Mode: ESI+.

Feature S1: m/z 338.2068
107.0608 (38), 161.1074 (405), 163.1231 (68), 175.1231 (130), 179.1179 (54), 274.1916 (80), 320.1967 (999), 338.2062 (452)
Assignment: Likely formula C17H27N3O4 ([M+H]+, ion C17H28N3O4+). Likely class: Carboxylic acids and derivatives. (p = 0.86). Eluted at 4.0 min.
Fragment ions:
- 338.2062 = C17H28N3O4+ (precursor)
- 320.1967 = C17H26N3O3+ loss of H2O
- 274.1916 = C16H24N3O+ loss of CH2O2 + H2O
- 179.1179 = C10H15N2O+
- 175.1231 = C11H15N2+
- 163.1231 = C10H15N2+
- 161.1074 = C10H13N2+

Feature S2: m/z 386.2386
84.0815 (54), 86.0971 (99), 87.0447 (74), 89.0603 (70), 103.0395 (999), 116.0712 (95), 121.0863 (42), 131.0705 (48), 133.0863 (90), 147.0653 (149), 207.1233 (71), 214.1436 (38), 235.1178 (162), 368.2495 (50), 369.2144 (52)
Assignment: Likely formula C16H32O9 ([M+NH4]+, ion C16H36NO9+). Likely class: Carboxylic acids and derivatives. (p = 0.94). Eluted at 4.0 min.
Fragment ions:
- 369.2144 = C16H33O9+ loss of NH3
- 207.1233 = C9H19O5+
- 147.0653 = C6H11O4+
- 133.0863 = C6H13O3+
- 131.0705 = C6H11O3+
- 121.0863 = C5H13O3+
- 103.0395 = C4H7O3+
- 89.0603 = C4H9O2+
- 87.0447 = C4H7O2+

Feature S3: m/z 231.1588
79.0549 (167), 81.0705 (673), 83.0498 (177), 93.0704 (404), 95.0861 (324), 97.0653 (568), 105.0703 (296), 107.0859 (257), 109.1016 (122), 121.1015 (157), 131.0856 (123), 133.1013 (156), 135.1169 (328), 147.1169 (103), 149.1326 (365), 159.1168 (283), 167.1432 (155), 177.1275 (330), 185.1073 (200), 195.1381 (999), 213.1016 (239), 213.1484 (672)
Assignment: Likely formula C12H22O4 ([M+H]+, ion C12H23O4+). (p = 0.84). Eluted at 3.9 min.
Fragment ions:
- 213.1484 = C12H21O3+ loss of H2O
- 195.1381 = C12H19O2+ loss of 2 H2O
- 177.1275 = C12H17O+ loss of 3 H2O
- 167.1432 = C11H19O+ loss of CH2O2 + H2O
- 159.1168 = C12H15+ loss of H8O4
- 149.1326 = C11H17+ loss of CH6O4
- 147.1169 = C11H15+ loss of CH8O4
- 135.1169 = C10H15+ loss of C2H8O4
- 133.1013 = C10H13+ loss of C2H10O4
- 131.0856 = C10H11+
- 121.1015 = C9H13+
- 109.1016 = C8H13+
- 107.0859 = C8H11+
- 105.0703 = C8H9+
- 97.0653 = C6H9O+
- 95.0861 = C7H11+
- 93.0704 = C7H9+
- 83.0498 = C5H7O+
- 81.0705 = C6H9+
- 79.0549 = C6H7+
Possible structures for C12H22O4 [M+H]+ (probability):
- 26% Dodecanedioic acid, O=C(O)CCCCCCCCCCC(=O)O
- 74% other

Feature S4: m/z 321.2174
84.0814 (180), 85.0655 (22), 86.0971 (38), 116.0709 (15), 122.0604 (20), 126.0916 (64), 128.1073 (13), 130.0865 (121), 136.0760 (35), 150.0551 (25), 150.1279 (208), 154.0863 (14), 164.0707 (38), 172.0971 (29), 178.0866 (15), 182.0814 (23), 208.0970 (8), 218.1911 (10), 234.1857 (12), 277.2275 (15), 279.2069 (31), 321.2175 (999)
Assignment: Likely formula C18H28N2O3 ([M+H]+, ion C18H29N2O3+). (p = 0.97). Eluted at 3.7 min.
Fragment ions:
- 321.2175 = C18H29N2O3+ (precursor)
- 279.2069 = C16H27N2O2+ loss of C2H2O
- 277.2275 = C17H29N2O+ loss of CO2
- 234.1857 = C15H24NO+ loss of C3H5NO2
- 218.1911 = C15H24N+
- 182.0814 = C9H12NO3+
- 178.0866 = C10H12NO2+
- 172.0971 = C8H14NO3+
- 164.0707 = C9H10NO2+
- 154.0863 = C8H12NO2+
- 150.1279 = C10H16N+
- 150.0551 = C8H8NO2+
- 136.0760 = C8H10NO+
- 130.0865 = C6H12NO2+
- 128.1073 = C7H14NO+
- 126.0916 = C7H12NO+
- 122.0604 = C7H8NO+
- 116.0709 = C5H10NO2+
- 86.0971 = C5H12N+
- 85.0655 = C5H9O+
- 84.0814 = C5H10N+

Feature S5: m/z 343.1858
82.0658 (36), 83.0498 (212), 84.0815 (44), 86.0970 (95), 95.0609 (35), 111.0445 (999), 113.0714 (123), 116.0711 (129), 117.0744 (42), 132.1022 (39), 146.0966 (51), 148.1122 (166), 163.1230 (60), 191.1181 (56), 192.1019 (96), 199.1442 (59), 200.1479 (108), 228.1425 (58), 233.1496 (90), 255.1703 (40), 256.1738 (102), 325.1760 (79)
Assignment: Likely formula C16H26N2O6 ([M+H]+, ion C16H27N2O6+). (p = 0.90). Eluted at 3.4 min.
Fragment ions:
- 325.1760 = C16H25N2O5+ loss of H2O
- 255.1703 = C13H23N2O3+ loss of C3H4O3
- 233.1496 = C10H21N2O4+
- 199.1442 = C10H19N2O2+
- 192.1019 = C11H14NO2+
- 191.1181 = C11H15N2O+
- 163.1230 = C10H15N2+
- 148.1122 = C10H14N+
- 146.0966 = C10H12N+
- 116.0711 = C5H10NO2+
- 113.0714 = C5H9N2O+
- 111.0445 = C6H7O2+
- 86.0970 = C5H12N+
- 84.0815 = C5H10N+
- 83.0498 = C5H7O+

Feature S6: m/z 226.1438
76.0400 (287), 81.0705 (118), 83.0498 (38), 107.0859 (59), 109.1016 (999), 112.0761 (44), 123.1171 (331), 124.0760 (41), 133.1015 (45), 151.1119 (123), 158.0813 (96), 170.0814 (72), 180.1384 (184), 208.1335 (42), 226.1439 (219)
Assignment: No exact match. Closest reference: *N=CC(=O)O with * = one 8:1 acyl chain ([M+H]+ 198.1125), shifted by +28.0313 (+C2H4). 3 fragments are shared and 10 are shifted. That gives C12H19NO3 ([M+H]+). The formula is firmer than the structure. Eluted at 4.0 min.
Fragment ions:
- 226.1439 = C12H20NO3+ (precursor)
- 180.1384 = C11H18NO+ loss of CH2O2
- 151.1119 = C10H15O+ loss of C2H5NO2
- 133.1015 = C10H13+ loss of C2H7NO3
- 123.1171 = C9H15+
- 109.1016 = C8H13+
- 107.0859 = C8H11+
- 83.0498 = C5H7O+
- 81.0705 = C6H9+
- 76.0400 = C2H6NO2+

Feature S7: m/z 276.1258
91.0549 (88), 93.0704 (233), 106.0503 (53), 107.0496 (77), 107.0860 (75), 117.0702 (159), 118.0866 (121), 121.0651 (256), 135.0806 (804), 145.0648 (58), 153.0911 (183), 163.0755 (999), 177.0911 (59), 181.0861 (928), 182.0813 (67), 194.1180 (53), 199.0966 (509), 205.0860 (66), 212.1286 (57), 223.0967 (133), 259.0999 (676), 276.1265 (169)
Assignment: The ion is C12H22NO4S+. (p = 0.99). Eluted at 3.5 min.
Fragment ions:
- 276.1265 = C12H22NO4S+ (precursor)
- 259.0999 = C12H19O4S+ loss of NH3
- 212.1286 = C11H18NO3+ loss of CH4OS
- 199.0966 = C10H15O4+ loss of C2H7NS
- 194.1180 = C11H16NO2+ loss of CH6O2S
- 182.0813 = C9H12NO3+ loss of C3H10OS
- 181.0861 = C10H13O3+ loss of C2H9NOS
- 177.0911 = C11H13O2+ loss of CH9NO2S
- 163.0755 = C10H11O2+
- 153.0911 = C9H13O2+
- 145.0648 = C10H9O+
- 135.0806 = C9H11O+
- 121.0651 = C8H9O+
- 117.0702 = C9H9+
- 107.0860 = C8H11+
- 107.0496 = C7H7O+
- 93.0704 = C7H9+
- 91.0549 = C7H7+

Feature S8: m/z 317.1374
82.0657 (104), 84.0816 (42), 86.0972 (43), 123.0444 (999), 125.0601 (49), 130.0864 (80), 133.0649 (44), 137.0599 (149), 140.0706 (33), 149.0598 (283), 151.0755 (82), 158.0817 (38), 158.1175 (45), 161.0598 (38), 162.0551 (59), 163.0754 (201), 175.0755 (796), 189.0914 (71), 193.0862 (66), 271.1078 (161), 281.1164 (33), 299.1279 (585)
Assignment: The ion is C18H21O5+. (p = 1.00). Eluted at 3.6 min.
Fragment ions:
- 299.1279 = C18H19O4+ loss of H2O
- 193.0862 = C11H13O3+
- 189.0914 = C12H13O2+
- 175.0755 = C11H11O2+
- 163.0754 = C10H11O2+
- 151.0755 = C9H11O2+
- 149.0598 = C9H9O2+
- 137.0599 = C8H9O2+
- 133.0649 = C9H9O+
- 125.0601 = C7H9O2+
- 123.0444 = C7H7O2+

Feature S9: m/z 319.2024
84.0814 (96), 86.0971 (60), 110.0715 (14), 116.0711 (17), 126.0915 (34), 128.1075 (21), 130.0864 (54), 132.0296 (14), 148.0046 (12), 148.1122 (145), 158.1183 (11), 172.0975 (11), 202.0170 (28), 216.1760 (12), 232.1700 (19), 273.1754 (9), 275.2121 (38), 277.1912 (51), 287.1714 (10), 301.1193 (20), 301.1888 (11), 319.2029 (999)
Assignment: Likely formula C18H26N2O3 ([M+H]+, ion C18H27N2O3+). (p = 0.76). Eluted at 3.2 min.
Fragment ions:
- 319.2029 = C18H27N2O3+ (precursor)
- 277.1912 = C16H25N2O2+ loss of C2H2O
- 275.2121 = C17H27N2O+ loss of CO2
- 232.1700 = C15H22NO+ loss of C3H5NO2
- 216.1760 = C15H22N+
- 172.0975 = C8H14NO3+
- 158.1183 = C8H16NO2+
- 148.1122 = C10H14N+
- 130.0864 = C6H12NO2+
- 128.1075 = C7H14NO+
- 126.0915 = C7H12NO+
- 116.0711 = C5H10NO2+
- 86.0971 = C5H12N+
- 84.0814 = C5H10N+

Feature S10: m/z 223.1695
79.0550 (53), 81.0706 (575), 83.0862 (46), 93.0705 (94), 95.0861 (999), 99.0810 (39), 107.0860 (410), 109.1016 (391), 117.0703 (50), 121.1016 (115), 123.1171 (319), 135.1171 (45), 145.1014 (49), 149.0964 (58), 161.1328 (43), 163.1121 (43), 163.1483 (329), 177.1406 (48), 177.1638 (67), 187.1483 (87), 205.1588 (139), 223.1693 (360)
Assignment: The ion is C14H23O2+. (p = 1.00). Eluted at 3.6 min.
Fragment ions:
- 223.1693 = C14H23O2+ (precursor)
- 205.1588 = C14H21O+ loss of H2O
- 187.1483 = C14H19+ loss of 2 H2O
- 177.1638 = C13H21+ loss of CH2O2
- 163.1483 = C12H19+ loss of C2H4O2
- 163.1121 = C11H15O+ loss of C3H8O
- 161.1328 = C12H17+ loss of C2H6O2
- 149.0964 = C10H13O+ loss of C4H10O
- 145.1014 = C11H13+ loss of C3H10O2
- 135.1171 = C10H15+ loss of C4H8O2
- 123.1171 = C9H15+
- 121.1016 = C9H13+
- 117.0703 = C9H9+
- 109.1016 = C8H13+
- 107.0860 = C8H11+
- 95.0861 = C7H11+
- 93.0705 = C7H9+
- 83.0862 = C6H11+
- 81.0706 = C6H9+
- 79.0550 = C6H7+

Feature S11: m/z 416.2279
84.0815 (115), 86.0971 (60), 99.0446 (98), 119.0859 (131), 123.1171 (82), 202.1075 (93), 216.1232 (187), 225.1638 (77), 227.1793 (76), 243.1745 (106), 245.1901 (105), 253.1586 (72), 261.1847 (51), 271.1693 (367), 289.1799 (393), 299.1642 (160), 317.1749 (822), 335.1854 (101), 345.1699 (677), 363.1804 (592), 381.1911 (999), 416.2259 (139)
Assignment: The ion is C20H34NO8+. (p = 0.99). Eluted at 3.6 min.
Fragment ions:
- 416.2259 = C20H34NO8+ (precursor)
- 381.1911 = C20H29O7+ loss of H2O + NH3
- 363.1804 = C20H27O6+ loss of 2 H2O + NH3
- 345.1699 = C20H25O5+ loss of H9NO3
- 335.1854 = C19H27O5+ loss of CH7NO3
- 317.1749 = C19H25O4+ loss of CH9NO4
- 299.1642 = C19H23O3+
- 289.1799 = C18H25O3+
- 271.1693 = C18H23O2+
- 261.1847 = C17H25O2+
- 253.1586 = C18H21O+
- 245.1901 = C17H25O+
- 243.1745 = C17H23O+
- 227.1793 = C17H23+
- 225.1638 = C17H21+
- 216.1232 = C10H18NO4+
- 202.1075 = C9H16NO4+
- 123.1171 = C9H15+
- 119.0859 = C9H11+
- 99.0446 = C5H7O2+

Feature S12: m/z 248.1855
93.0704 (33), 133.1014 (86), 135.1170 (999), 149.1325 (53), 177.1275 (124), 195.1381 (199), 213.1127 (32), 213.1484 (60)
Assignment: Likely formula C12H22O4 ([M+NH4]+, ion C12H26NO4+). (p = 0.97). Eluted at 3.7 min.
Fragment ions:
- 213.1484 = C12H21O3+ loss of H2O + NH3
- 195.1381 = C12H19O2+ loss of 2 H2O + NH3
- 177.1275 = C12H17O+ loss of H9NO3
- 149.1325 = C11H17+ loss of CH9NO4
- 135.1170 = C10H15+
- 133.1014 = C10H13+

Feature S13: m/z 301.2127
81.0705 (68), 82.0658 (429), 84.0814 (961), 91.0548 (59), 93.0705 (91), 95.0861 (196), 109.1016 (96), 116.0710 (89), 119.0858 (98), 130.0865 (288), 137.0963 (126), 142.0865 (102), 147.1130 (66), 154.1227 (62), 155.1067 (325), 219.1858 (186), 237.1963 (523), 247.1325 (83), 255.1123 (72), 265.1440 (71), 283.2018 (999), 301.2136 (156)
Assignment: Likely formula C15H28N2O4 ([M+H]+, ion C15H29N2O4+). (p = 0.84). Eluted at 4.1 min.
Fragment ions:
- 301.2136 = C15H29N2O4+ (precursor)
- 283.2018 = C15H27N2O3+ loss of H2O
- 237.1963 = C14H25N2O+ loss of CH2O2 + H2O
- 219.1858 = C14H23N2+ loss of CH6O4
- 155.1067 = C9H15O2+
- 154.1227 = C9H16NO+
- 147.1130 = C6H15N2O2+
- 142.0865 = C7H12NO2+
- 137.0963 = C9H13O+
- 130.0865 = C6H12NO2+
- 119.0858 = C9H11+
- 116.0710 = C5H10NO2+
- 109.1016 = C8H13+
- 95.0861 = C7H11+
- 93.0705 = C7H9+
- 91.0548 = C7H7+
- 84.0814 = C5H10N+
- 82.0658 = C5H8N+
- 81.0705 = C6H9+

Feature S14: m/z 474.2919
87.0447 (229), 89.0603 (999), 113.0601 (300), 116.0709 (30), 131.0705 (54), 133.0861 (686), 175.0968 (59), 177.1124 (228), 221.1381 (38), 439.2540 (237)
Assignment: Likely formula C20H40O11 ([M+NH4]+, ion C20H44NO11+). (p = 0.90). Eluted at 4.1 min.
Fragment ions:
- 439.2540 = C20H39O10+ loss of H2O + NH3
- 177.1124 = C8H17O4+
- 175.0968 = C8H15O4+
- 133.0861 = C6H13O3+
- 131.0705 = C6H11O3+
- 113.0601 = C6H9O2+
- 89.0603 = C4H9O2+
- 87.0447 = C4H7O2+
Possible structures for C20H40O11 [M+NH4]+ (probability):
- 7% O=C(O)CCCOCCOCCOCCOCCOCCOCCOCCOCCO (in silico)
- 6% COC(=O)CCOCCOCCOCCOCCOCCOCCOCCOCCO
- 87% other

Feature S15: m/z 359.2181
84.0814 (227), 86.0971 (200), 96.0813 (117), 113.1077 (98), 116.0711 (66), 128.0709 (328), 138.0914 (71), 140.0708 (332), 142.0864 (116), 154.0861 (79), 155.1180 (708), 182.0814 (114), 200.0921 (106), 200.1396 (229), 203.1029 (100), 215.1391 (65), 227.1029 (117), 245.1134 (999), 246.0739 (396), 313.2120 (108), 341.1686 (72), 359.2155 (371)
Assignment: Likely formula C17H30N2O6 ([M+H]+, ion C17H31N2O6+). (p = 0.93). Eluted at 3.6 min.
Fragment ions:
- 359.2155 = C17H31N2O6+ (precursor)
- 313.2120 = C16H29N2O4+ loss of CH2O2
- 245.1134 = C10H17N2O5+
- 227.1029 = C10H15N2O4+
- 215.1391 = C10H19N2O3+
- 203.1029 = C8H15N2O4+
- 200.0921 = C9H14NO4+
- 182.0814 = C9H12NO3+
- 155.1180 = C8H15N2O+
- 154.0861 = C8H12NO2+
- 142.0864 = C7H12NO2+
- 140.0708 = C7H10NO2+
- 138.0914 = C8H12NO+
- 128.0709 = C6H10NO2+
- 116.0711 = C5H10NO2+
- 113.1077 = C6H13N2+
- 96.0813 = C6H10N+
- 86.0971 = C5H12N+
- 84.0814 = C5H10N+

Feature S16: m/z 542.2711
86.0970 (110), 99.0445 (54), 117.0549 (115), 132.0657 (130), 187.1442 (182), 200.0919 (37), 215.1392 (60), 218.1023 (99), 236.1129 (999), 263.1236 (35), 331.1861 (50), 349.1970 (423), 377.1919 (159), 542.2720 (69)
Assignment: Likely formula C25H39N3O10 ([M+H]+, ion C25H40N3O10+). (p = 0.99). Eluted at 3.9 min.
Fragment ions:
- 542.2720 = C25H40N3O10+ (precursor)
- 377.1919 = C16H29N2O8+
- 349.1970 = C15H29N2O7+
- 331.1861 = C15H27N2O6+
- 236.1129 = C9H18NO6+
- 218.1023 = C9H16NO5+
- 215.1392 = C10H19N2O3+
- 187.1442 = C9H19N2O2+
- 132.0657 = C5H10NO3+
- 117.0549 = C5H9O3+
- 99.0445 = C5H7O2+
- 86.0970 = C5H12N+
Possible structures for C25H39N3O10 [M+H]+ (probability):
- 8% CCC(C)C(NC(=O)C(NCC(=O)C(O)C(O)C(O)CO)C(C)O)C(=O)NC(Cc1ccccc1)C(=O)O (in silico)
- 7% CC(C)CC(NC(=O)C(NCC(=O)C(O)C(O)C(O)CO)C(C)O)C(=O)NC(Cc1ccccc1)C(=O)O (in silico)
- 85% other

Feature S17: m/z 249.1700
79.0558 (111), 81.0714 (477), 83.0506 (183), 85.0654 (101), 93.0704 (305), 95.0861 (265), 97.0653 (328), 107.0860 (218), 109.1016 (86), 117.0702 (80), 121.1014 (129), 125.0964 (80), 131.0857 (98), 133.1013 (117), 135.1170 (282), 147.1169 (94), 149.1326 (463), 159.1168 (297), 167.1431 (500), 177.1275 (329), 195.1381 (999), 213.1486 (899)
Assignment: Likely formula C12H24O5 ([M+H]+, ion C12H25O5+). (p = 0.98). Eluted at 3.8 min.
Fragment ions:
- 213.1486 = C12H21O3+ loss of 2 H2O
- 195.1381 = C12H19O2+ loss of 3 H2O
- 177.1275 = C12H17O+ loss of H8O4
- 167.1431 = C11H19O+ loss of CH6O4
- 159.1168 = C12H15+ loss of H10O5
- 149.1326 = C11H17+
- 147.1169 = C11H15+
- 135.1170 = C10H15+
- 133.1013 = C10H13+
- 131.0857 = C10H11+
- 125.0964 = C8H13O+
- 121.1014 = C9H13+
- 117.0702 = C9H9+
- 109.1016 = C8H13+
- 107.0860 = C8H11+
- 97.0653 = C6H9O+
- 95.0861 = C7H11+
- 93.0704 = C7H9+
- 85.0654 = C5H9O+
Possible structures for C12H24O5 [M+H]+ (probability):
- 9% O=C(O)CCCCCCCCC(O)C(O)CO (in silico)
- 3% O=C(O)CCCCCCCC(O)C(O)CCO (in silico)
- 88% other

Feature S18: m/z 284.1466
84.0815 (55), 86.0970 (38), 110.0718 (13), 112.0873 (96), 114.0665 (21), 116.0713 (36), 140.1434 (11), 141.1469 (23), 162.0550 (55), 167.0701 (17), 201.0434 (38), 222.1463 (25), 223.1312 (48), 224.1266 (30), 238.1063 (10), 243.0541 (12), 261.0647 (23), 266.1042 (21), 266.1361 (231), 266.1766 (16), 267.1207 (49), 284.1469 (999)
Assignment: The ion is C12H23NNaO5+. Another ion of the same compound would help confirm this. (p = 0.94). Eluted at 3.2 min.
Fragment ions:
- 284.1469 = C12H23NNaO5+ (precursor)
- 267.1207 = C12H20NaO5+ loss of NH3
- 266.1361 = C12H21NNaO4+ loss of H2O
- 238.1063 = C10H17NNaO4+ loss of C2H6O
- 224.1266 = C10H19NNaO3+ loss of C2H4O2
- 223.1312 = C11H20NaO3+ loss of CH3NO2
- 222.1463 = C11H21NNaO2+ loss of CH2O3
- 167.0701 = C9H11O3+
- 140.1434 = C9H18N+
- 116.0713 = C5H10NO2+
- 86.0970 = C5H12N+
- 84.0815 = C5H10N+

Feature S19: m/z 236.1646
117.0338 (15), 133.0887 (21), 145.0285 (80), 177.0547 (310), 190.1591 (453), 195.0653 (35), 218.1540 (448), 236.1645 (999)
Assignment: Likely formula C14H21NO2 ([M+H]+, ion C14H22NO2+). (p = 0.95). Eluted at 4.0 min.
Fragment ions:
- 236.1645 = C14H22NO2+ (precursor)
- 218.1540 = C14H20NO+ loss of H2O
- 190.1591 = C13H20N+ loss of CH2O2

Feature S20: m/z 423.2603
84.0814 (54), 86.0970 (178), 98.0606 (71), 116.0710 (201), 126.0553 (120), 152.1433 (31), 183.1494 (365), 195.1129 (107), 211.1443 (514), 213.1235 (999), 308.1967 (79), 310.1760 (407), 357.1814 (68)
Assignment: Likely formula C21H34N4O5 ([M+H]+, ion C21H35N4O5+). (p = 1.00). Eluted at 3.8 min.
Fragment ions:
- 310.1760 = C15H24N3O4+
- 308.1967 = C16H26N3O3+
- 213.1235 = C10H17N2O3+
- 211.1443 = C11H19N2O2+
- 195.1129 = C10H15N2O2+
- 183.1494 = C10H19N2O+
- 126.0553 = C6H8NO2+
- 116.0710 = C5H10NO2+
- 98.0606 = C5H8NO+
- 86.0970 = C5H12N+
- 84.0814 = C5H10N+
Possible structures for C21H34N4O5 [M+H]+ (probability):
- 12% CC(C)CC(N)C(=O)N1CCCC1C(=O)N1CCCC1C(=O)N1CCCC1C(=O)O (in silico)
- 9% CCC(C)C(N)C(=O)N1CCCC1C(=O)N1CCCC1C(=O)N1CCCC1C(=O)O (in silico)
- 79% other

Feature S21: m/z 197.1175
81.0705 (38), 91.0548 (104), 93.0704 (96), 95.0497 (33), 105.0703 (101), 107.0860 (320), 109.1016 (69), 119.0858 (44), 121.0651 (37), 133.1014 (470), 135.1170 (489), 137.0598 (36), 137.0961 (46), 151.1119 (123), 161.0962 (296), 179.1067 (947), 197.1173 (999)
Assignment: Level 2: Loliolide | C11H16O3 | [M+H]+ | CC1(C)CC(O)CC2(C)OC(=O)C=C12. Eluted at 4.1 min.
Fragment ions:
- 197.1173 = C11H17O3+ (precursor)
- 179.1067 = C11H15O2+ loss of H2O
- 161.0962 = C11H13O+ loss of 2 H2O
- 151.1119 = C10H15O+ loss of CH2O2
- 137.0961 = C9H13O+ loss of C2H4O2
- 137.0598 = C8H9O2+ loss of C3H8O
- 135.1170 = C10H15+ loss of CH2O3
- 133.1014 = C10H13+ loss of CH2O2 + H2O
- 121.0651 = C8H9O+ loss of C3H8O2
- 119.0858 = C9H11+ loss of C2H6O3
- 109.1016 = C8H13+ loss of C3H4O3
- 107.0860 = C8H11+ loss of C3H6O3
- 105.0703 = C8H9+ loss of C3H8O3
- 95.0497 = C6H7O+
- 93.0704 = C7H9+
- 91.0548 = C7H7+
- 81.0705 = C6H9+

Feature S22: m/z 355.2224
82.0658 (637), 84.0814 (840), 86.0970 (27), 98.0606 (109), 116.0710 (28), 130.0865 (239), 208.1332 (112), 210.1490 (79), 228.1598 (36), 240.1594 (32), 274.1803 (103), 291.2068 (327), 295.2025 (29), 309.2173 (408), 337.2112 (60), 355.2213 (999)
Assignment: Not annotated. Eluted at 4.0 min.

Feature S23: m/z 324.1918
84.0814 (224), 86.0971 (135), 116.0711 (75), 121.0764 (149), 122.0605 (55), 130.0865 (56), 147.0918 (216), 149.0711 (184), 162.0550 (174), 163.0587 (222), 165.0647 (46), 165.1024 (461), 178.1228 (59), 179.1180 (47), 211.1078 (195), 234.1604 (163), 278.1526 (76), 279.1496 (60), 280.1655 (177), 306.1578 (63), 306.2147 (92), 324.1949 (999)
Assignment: Not annotated. Eluted at 3.2 min.

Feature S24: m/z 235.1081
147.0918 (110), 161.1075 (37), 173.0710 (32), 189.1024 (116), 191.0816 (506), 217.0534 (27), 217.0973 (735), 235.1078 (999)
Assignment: The ion is C12H15N2O3+. (p = 1.00). Eluted at 4.0 min.
Fragment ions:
- 235.1078 = C12H15N2O3+ (precursor)
- 217.0973 = C12H13N2O2+ loss of H2O
- 191.0816 = C10H11N2O2+ loss of C2H4O
- 189.1024 = C11H13N2O+ loss of CH2O2
- 173.0710 = C10H9N2O+ loss of C2H6O2
- 161.1075 = C10H13N2+ loss of C2H2O3
- 147.0918 = C9H11N2+ loss of C3H4O3

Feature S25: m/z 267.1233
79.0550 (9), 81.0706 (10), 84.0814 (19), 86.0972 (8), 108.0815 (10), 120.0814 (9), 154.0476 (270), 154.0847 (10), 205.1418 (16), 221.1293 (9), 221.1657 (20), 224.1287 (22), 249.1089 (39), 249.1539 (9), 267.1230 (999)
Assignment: Unassigned. Eluted at 3.2 min.

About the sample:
Sample origin: Mus musculus
Mass spectrometer: Q Exactive
Preparation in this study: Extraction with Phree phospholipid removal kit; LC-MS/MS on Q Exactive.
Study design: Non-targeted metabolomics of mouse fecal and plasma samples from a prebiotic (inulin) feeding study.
Treatment: inulin prebiotic
Material: feces
Extract: Phree phospholipid removal kit
Data set: Plasma and Fecal Samples
Keywords: metabolomics, plasma
Repository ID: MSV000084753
